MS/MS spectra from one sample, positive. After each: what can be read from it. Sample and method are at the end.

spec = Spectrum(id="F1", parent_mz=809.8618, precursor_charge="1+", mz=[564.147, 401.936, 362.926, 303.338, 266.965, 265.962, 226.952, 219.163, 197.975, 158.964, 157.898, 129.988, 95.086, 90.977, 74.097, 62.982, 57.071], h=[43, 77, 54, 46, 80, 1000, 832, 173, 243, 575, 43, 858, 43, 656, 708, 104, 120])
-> Unknown. RT = 11.9 min

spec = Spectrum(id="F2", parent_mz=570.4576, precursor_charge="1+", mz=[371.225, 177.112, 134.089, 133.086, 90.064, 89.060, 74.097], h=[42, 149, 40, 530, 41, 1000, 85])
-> C29H64NO9+; most likely C29H60O9 as [M+NH4]+. No structure assigned. Likely class: Organooxygen compounds. RT = 11.9 min.
Ranked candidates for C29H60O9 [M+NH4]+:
CCCCCCCCCCCC(C)OCCOCCOCCOCCOCCOCCOCCOCCO 0.26
CCCCCCCCCCCCCOCCOCCOCCOCCOCCOCCOCCOCCO 0.14
CCCCCCCCCCC(CC)OCCOCCOCCOCCOCCOCCOCCOCCO (in silico) 0.04
CCCCCCC(CCCCCC)OCCOCCOCCOCCOCCOCCOCCOCCO (in silico) 0.03
other 0.53
Assigned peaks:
m/z 89.060 C4H9O2+
m/z 133.086 C6H13O3+
m/z 177.112 C8H17O4+

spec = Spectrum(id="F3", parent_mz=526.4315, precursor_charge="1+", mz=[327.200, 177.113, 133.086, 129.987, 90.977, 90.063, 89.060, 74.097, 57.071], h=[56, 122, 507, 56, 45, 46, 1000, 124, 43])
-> C27H60NO8+; most likely C27H56O8 as [M+NH4]+. No structure assigned. Likely class: Organooxygen compounds. RT = 11.9 min.
Ranked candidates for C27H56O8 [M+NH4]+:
CCCCCCCCCCCCCOCCOCCOCCOCCOCCOCCOCCO 0.19
CCCCCCCCCCCC(C)OCCOCCOCCOCCOCCOCCOCCO (in silico) 0.10
other 0.71
Assigned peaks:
m/z 57.071 C4H9+

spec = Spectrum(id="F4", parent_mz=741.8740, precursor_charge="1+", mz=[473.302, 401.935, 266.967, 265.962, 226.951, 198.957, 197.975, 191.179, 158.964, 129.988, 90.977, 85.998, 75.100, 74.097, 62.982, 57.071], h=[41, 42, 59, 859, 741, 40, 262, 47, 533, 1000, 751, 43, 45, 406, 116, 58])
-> Not annotated. RT = 12.0 min

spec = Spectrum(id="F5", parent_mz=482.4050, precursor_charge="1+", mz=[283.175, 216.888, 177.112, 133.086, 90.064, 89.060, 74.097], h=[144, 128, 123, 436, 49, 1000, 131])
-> C25H56NO7+; most likely C25H52O7 as [M+NH4]+. No structure assigned. Likely class: Organooxygen compounds. RT = 12.0 min.
Ranked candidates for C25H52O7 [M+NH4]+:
CCCCCCCCCCCCCOCCOCCOCCOCCOCCOCCO 0.21
CCCCCCCCCCCC(C)OCCOCCOCCOCCOCCOCCO (in silico) 0.12
CC(C)CCCCCCCCCCOCCOCCOCCOCCOCCOCCO 0.03
other 0.64
Assigned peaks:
m/z 283.175 C12H27O7+

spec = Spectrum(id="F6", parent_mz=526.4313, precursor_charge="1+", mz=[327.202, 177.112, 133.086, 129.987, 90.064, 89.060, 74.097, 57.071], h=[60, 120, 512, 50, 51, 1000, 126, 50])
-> C27H60NO8+; most likely C27H56O8 as [M+NH4]+. No structure assigned. Likely class: Organooxygen compounds. RT = 11.8 min.
Ranked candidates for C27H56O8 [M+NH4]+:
CCCCCCCCCCCCCOCCOCCOCCOCCOCCOCCOCCO 0.19
CCCCCCCCCCCC(C)OCCOCCOCCOCCOCCOCCOCCO (in silico) 0.10
other 0.71
Assigned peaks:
m/z 57.071 C4H9+
m/z 327.202 C14H31O8+

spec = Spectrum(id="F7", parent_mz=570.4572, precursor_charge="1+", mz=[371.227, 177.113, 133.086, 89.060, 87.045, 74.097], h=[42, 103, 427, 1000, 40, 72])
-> C29H64NO9+; most likely C29H60O9 as [M+NH4]+. No structure assigned. Likely class: Organooxygen compounds. RT = 12.0 min.
Ranked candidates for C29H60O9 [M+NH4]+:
CCCCCCCCCCCC(C)OCCOCCOCCOCCOCCOCCOCCOCCO 0.26
CCCCCCCCCCCCCOCCOCCOCCOCCOCCOCCOCCOCCO 0.14
CCCCCCCCCCC(CC)OCCOCCOCCOCCOCCOCCOCCOCCO (in silico) 0.04
CCCCCCC(CCCCCC)OCCOCCOCCOCCOCCOCCOCCOCCO (in silico) 0.03
other 0.53
Assigned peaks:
m/z 87.045 C4H7O2+
m/z 89.060 C4H9O2+
m/z 133.086 C6H13O3+
m/z 177.113 C8H17O4+
m/z 371.227 C16H35O9+

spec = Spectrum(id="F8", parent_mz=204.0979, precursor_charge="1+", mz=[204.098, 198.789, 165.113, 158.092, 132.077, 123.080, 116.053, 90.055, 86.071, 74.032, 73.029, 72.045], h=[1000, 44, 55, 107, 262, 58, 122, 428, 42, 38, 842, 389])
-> Best ion formula, uncertain: C7H14N3O4+. RT = 12.1 min.
Assigned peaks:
m/z 72.045 C3H6NO+
m/z 73.029 C3H5O2+
m/z 86.071 C3H8N3+
m/z 90.055 C3H8NO2+
m/z 132.077 C4H10N3O2+
m/z 158.092 C6H12N3O2+
m/z 204.098 C7H14N3O4+ (precursor)

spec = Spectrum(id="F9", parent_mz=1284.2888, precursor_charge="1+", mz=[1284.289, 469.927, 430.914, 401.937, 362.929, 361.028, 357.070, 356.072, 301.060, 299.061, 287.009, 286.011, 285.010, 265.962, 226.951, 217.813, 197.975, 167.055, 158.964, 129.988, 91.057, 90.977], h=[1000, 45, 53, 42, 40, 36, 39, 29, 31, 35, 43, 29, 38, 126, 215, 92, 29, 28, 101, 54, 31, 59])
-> Not annotated. RT = 11.9 min

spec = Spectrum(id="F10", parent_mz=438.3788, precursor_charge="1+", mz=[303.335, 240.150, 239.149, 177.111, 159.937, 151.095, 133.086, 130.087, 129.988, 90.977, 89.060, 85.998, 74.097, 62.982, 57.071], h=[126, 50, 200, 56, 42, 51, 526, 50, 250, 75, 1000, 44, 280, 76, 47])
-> The ion is C23H52NO6+. Likely class: Organooxygen compounds. RT = 11.9 min.
Assigned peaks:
m/z 57.071 C4H9+
m/z 239.149 C10H23O6+

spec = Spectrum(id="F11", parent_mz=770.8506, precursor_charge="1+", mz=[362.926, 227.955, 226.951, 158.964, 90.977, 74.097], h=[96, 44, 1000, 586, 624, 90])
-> Unassigned. RT = 12.0 min

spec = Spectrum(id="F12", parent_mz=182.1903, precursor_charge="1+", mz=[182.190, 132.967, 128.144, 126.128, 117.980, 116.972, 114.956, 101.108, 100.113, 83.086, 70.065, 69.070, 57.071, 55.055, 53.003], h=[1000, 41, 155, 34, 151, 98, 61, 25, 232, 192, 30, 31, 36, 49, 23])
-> The ion is C12H24N+. Likely class: Organonitrogen compounds. RT = 11.8 min.
Assigned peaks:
m/z 55.055 C4H7+
m/z 57.071 C4H9+
m/z 69.070 C5H9+
m/z 70.065 C4H8N+
m/z 83.086 C6H11+
m/z 100.113 C6H14N+
m/z 126.128 C8H16N+
m/z 128.144 C8H18N+
m/z 182.190 C12H24N+ (precursor)

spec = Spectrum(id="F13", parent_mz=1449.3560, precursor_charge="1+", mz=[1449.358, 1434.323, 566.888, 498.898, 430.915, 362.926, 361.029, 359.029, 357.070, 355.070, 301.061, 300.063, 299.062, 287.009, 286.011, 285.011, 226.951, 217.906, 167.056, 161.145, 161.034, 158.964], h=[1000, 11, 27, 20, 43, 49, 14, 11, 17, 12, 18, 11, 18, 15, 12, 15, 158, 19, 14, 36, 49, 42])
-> Unassigned. RT = 12.1 min

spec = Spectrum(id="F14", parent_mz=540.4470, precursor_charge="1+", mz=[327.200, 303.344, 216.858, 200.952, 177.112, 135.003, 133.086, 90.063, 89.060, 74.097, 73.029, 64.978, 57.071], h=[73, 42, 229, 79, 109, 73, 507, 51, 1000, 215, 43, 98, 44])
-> The ion is C28H62NO8+. Likely class: Organooxygen compounds. RT = 11.9 min.
Assigned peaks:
m/z 57.071 C4H9+
m/z 73.029 C3H5O2+

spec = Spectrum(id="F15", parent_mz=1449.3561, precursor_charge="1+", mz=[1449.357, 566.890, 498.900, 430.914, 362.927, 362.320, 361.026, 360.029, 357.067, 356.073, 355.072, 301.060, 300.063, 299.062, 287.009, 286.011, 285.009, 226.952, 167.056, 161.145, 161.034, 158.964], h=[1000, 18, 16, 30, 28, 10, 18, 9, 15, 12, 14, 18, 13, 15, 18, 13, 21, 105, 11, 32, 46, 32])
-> Unknown. RT = 11.8 min

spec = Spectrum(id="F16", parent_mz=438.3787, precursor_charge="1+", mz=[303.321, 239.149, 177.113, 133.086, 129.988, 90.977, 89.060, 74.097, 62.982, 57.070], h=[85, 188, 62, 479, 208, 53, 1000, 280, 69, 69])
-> The ion is C23H52NO6+. Likely class: Organooxygen compounds. RT = 11.8 min.
Assigned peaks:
m/z 57.070 C4H9+
m/z 239.149 C10H23O6+

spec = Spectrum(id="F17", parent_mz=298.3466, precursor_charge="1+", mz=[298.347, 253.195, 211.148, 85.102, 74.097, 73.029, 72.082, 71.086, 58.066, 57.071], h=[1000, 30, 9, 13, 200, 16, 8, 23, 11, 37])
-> The ion is C20H44N+. Likely class: Organonitrogen compounds. RT = 11.9 min.
Assigned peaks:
m/z 57.071 C4H9+
m/z 58.066 C3H8N+
m/z 71.086 C5H11+
m/z 72.082 C4H10N+
m/z 74.097 C4H12N+
m/z 85.102 C6H13+
m/z 298.347 C20H44N+ (precursor)

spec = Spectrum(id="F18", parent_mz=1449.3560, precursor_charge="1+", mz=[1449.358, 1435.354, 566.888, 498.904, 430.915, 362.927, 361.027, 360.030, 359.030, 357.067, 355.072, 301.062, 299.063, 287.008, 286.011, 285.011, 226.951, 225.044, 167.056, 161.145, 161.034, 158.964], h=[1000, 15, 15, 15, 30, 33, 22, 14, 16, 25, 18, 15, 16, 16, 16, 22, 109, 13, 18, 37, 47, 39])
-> No annotation. RT = 11.7 min

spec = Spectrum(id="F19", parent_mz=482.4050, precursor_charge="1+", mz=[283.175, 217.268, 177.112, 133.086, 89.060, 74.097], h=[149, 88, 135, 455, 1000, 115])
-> C25H56NO7+; most likely C25H52O7 as [M+NH4]+. No structure assigned. Likely class: Organooxygen compounds. RT = 11.8 min.
Ranked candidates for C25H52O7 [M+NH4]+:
CCCCCCCCCCCCCOCCOCCOCCOCCOCCOCCO 0.28
CCCCCCCCCCCC(C)OCCOCCOCCOCCOCCOCCO (in silico) 0.06
other 0.66

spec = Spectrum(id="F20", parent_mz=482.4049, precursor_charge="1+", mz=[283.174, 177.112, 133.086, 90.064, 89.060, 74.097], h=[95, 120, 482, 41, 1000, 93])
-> C25H56NO7+; most likely C25H52O7 as [M+NH4]+. No structure assigned. Likely class: Organooxygen compounds. RT = 12.1 min.
Ranked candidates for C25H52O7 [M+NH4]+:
CCCCCCCCCCCCCOCCOCCOCCOCCOCCOCCO 0.21
CCCCCCCCCCCC(C)OCCOCCOCCOCCOCCOCCO (in silico) 0.12
CC(C)CCCCCCCCCCOCCOCCOCCOCCOCCOCCO 0.03
other 0.64

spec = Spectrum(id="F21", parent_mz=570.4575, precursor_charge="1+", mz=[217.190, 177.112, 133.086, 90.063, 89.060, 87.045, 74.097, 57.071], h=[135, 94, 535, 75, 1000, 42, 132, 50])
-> C29H64NO9+; most likely C29H60O9 as [M+NH4]+. No structure assigned. Likely class: Organooxygen compounds. RT = 11.8 min.
Ranked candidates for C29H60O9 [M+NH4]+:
CCCCCCCCCCCC(C)OCCOCCOCCOCCOCCOCCOCCOCCO 0.26
CCCCCCCCCCCCCOCCOCCOCCOCCOCCOCCOCCOCCO 0.14
CCCCCCCCCCC(CC)OCCOCCOCCOCCOCCOCCOCCOCCO (in silico) 0.04
CCCCCCC(CCCCCC)OCCOCCOCCOCCOCCOCCOCCOCCO (in silico) 0.03
other 0.53
Assigned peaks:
m/z 57.071 C4H9+
m/z 87.045 C4H7O2+
m/z 89.060 C4H9O2+
m/z 133.086 C6H13O3+
m/z 177.112 C8H17O4+

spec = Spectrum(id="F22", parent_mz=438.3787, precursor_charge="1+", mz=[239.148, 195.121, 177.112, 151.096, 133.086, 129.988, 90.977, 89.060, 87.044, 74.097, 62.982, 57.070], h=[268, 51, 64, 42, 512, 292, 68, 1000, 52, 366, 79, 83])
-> The ion is C23H52NO6+. Likely class: Organooxygen compounds. RT = 11.7 min.
Assigned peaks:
m/z 57.070 C4H9+
m/z 87.044 C4H7O2+
m/z 151.096 C6H15O4+

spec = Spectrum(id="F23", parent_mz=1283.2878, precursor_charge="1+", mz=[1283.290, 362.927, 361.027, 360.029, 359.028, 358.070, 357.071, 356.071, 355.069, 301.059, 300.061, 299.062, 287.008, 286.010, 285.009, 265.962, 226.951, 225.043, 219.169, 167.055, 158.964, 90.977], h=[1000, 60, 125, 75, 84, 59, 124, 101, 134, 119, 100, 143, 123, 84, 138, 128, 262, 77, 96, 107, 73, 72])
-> No confident match or formula. RT = 11.7 min

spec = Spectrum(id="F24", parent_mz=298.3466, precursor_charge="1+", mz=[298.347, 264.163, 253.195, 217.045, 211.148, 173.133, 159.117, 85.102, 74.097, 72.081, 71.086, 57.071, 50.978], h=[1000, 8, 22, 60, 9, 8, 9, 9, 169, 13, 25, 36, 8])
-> The ion is C20H44N+. Likely class: Organonitrogen compounds. RT = 11.7 min.
Assigned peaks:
m/z 57.071 C4H9+
m/z 71.086 C5H11+
m/z 72.081 C4H10N+
m/z 74.097 C4H12N+
m/z 85.102 C6H13+
m/z 298.347 C20H44N+ (precursor)

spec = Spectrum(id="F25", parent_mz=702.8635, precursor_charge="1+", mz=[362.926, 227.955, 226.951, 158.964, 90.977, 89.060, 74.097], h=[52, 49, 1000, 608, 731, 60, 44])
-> No annotation. RT = 11.9 min

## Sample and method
Source given for the study: environmental samples
Acquired on: Q Exactive HF
Preparation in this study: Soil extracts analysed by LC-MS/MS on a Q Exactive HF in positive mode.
Setting: forest
Material: forest soil
Method: positive mode LC-MS/MS, Q Exactive HF
Title: Tuebingen Forest Soil Meta-Metabolome
Accession: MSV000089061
